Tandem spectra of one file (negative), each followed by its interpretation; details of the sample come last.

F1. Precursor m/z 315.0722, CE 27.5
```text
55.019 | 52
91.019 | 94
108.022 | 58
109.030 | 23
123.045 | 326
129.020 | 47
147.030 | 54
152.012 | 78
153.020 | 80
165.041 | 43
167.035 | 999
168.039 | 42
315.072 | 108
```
Likely formula C13H16O9 ([M-H]-, ion C13H15O9-).
Annotated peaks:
55.019: C3H3O-
123.045: C7H7O2-
129.020: C5H5O4-
147.030: C5H7O5-
153.020: C7H5O4-
165.041: C5H9O6-
167.035: C8H7O4-
315.072: C13H15O9- precursor
Chance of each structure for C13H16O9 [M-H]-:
COc1cc(C(=O)OCC(O)(CO)C(O)C(=O)O)ccc1O (in silico), p=6%
COc1cc(C(=O)OCC(O)C(O)C(O)C(=O)O)ccc1O (in silico), p=5%
none of these, p=89%

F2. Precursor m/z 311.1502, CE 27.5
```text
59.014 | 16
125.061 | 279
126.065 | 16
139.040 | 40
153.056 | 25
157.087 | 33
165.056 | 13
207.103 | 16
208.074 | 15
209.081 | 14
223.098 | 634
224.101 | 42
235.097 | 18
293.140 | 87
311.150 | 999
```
Likely formula C16H24O6 ([M-H]-, ion C16H23O6-).
Annotated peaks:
125.061: C7H9O2-
139.040: C7H7O3-
157.087: C8H13O3-
223.098: C12H15O4-
293.140: C16H21O5-
311.150: C16H23O6- precursor

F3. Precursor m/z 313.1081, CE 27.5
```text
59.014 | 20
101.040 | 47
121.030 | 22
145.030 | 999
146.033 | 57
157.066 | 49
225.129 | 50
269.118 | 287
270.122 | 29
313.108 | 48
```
Likely formula C18H18O5 ([M-H]-, ion C18H17O5-).
Annotated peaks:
101.040: C8H5-
145.030: C9H5O2-
157.066: C11H9O-
225.129: C16H17O-
269.118: C17H17O3-
313.108: C18H17O5- precursor

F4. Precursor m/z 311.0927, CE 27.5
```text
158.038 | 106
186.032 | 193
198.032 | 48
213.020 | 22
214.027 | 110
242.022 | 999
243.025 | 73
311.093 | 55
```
Composition C18H15O5-; not identified further. Class: Benzopyrans.
Annotated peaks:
158.038: C10H6O2-•
186.032: C11H6O3-•
311.093: C18H15O5- precursor

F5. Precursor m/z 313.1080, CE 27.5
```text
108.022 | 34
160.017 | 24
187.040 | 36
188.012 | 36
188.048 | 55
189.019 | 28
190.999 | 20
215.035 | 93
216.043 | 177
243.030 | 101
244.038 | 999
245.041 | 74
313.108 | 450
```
Likely formula C18H18O5 ([M-H]-, ion C18H17O5-).
Annotated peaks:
215.035: C12H7O4-
216.043: C12H8O4-•
243.030: C13H7O5-
244.038: C13H8O5-•
313.108: C18H17O5- precursor

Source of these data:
Source given for the study: Hypericum longistylum
Acquired on: Q Exactive
Study: Reference metabolome of Hypericum longistylum, several tissues, redundant spectra removed
